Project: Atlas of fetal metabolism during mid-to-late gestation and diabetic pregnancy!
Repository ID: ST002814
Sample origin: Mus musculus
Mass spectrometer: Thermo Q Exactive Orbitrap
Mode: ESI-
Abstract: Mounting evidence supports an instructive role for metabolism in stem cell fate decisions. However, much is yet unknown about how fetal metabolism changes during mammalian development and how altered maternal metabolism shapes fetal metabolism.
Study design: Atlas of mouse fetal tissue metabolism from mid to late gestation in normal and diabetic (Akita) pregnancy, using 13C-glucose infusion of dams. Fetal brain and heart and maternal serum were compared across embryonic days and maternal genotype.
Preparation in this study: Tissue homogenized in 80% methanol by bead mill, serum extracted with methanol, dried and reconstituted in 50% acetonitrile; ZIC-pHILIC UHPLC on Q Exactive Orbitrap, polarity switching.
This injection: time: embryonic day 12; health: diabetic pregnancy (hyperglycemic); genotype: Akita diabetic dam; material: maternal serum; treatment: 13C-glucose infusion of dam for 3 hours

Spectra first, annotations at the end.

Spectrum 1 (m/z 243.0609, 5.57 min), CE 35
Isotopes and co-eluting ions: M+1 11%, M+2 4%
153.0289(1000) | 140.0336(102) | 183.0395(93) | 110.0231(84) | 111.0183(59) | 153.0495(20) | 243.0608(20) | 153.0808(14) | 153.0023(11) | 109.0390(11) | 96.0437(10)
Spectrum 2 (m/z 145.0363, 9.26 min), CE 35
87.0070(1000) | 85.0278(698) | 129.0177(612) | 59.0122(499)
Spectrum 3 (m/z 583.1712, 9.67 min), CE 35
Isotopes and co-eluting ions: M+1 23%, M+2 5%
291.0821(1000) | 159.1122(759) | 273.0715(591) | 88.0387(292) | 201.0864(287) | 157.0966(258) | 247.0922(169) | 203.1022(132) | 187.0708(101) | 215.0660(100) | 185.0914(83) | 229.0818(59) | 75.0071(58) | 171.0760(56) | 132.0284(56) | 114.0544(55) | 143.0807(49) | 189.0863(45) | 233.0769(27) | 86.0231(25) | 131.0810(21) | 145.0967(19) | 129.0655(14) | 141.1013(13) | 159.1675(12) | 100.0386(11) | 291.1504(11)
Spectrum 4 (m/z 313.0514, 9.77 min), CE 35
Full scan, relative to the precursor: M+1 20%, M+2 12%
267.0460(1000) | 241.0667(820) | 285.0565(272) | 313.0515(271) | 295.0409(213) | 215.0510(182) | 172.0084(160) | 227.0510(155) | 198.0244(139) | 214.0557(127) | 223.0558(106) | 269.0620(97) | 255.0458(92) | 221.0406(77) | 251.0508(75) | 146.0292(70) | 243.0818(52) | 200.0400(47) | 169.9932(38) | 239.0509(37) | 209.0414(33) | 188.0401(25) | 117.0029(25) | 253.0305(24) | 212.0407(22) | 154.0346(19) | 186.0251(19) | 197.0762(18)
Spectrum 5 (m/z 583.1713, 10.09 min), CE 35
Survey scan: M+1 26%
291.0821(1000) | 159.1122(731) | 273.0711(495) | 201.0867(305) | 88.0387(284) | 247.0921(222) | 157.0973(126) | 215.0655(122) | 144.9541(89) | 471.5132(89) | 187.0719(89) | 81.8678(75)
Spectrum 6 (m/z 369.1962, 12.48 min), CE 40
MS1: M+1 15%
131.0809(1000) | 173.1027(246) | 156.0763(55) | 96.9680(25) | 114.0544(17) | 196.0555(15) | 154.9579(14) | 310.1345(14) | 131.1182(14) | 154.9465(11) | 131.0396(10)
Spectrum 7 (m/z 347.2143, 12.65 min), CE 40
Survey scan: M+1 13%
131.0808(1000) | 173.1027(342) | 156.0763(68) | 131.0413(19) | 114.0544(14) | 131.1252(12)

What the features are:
1 (243.0609): Neutral formula C9H12N2O6 ([M-H]-); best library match Pseudouridine, SMILES OCC1OC(c2cnc(O)nc2O)C(O)C1O.
2 (145.0363): Composition C3H5N4O3-; not identified further.
Peak formulas, by exact mass: 129.0177: C3H3N3O3-•
Ranked candidates for C3H6N4O3 [M-H]-: Triuret, NC(=O)NC(=O)NC(N)=O (0.31); something else (0.69)
3 (583.1712): Composition C20H31N4O16-; not identified further. Confidence 0.96.
Peak formulas, by exact mass: 215.0660: C8H11N2O5-; 229.0818: C9H13N2O5-; 247.0922: C9H15N2O6-; 273.0715: C10H13N2O7-; 291.0821: C10H15N2O8-
4 (313.0514): The ion is best explained as C8H13N2O11-.
Peak formulas, by exact mass: 198.0244: C4H8NO8-; 200.0400: C4H10NO8-; 214.0557: C5H12NO8- (loss of C3HNO3); 215.0510: C4H11N2O8- (loss of C4H2O3); 221.0406: C6H9N2O7- (loss of C2H4O4); 223.0558: C6H11N2O7- (loss of C2H2O4); 227.0510: C5H11N2O8- (loss of C3H2O3); 241.0667: C6H13N2O8- (loss of C2O3); 251.0508: C7H11N2O8- (loss of CH2O3); 255.0458: C6H11N2O9- (loss of C2H2O2); 267.0460: C7H11N2O9- (loss of CH2O2); 269.0620: C7H13N2O9- (loss of CO2); 285.0565: C7H13N2O10- (loss of CO); 295.0409: C8H11N2O10- (loss of H2O); 313.0515: C8H13N2O11- precursor
5 (583.1713): Composition C20H31N4O16-; not identified further. Class: Carboxylic acids and derivatives.
Peak formulas, by exact mass: 157.0973: C7H13N2O2-; 187.0719: C7H11N2O4-; 201.0867: C8H13N2O4-; 247.0921: C9H15N2O6-; 273.0711: C10H13N2O7-; 291.0821: C10H15N2O8-
6 (369.1962): Composition C12H26N8NaO4-; not identified further. This ion alone may not settle the call. Confidence 0.98.
Peak formulas, by exact mass: 173.1027: C4H14N4NaO2-
7 (347.2143): Composition C12H27N8O4-; not identified further. Confidence 1.00.
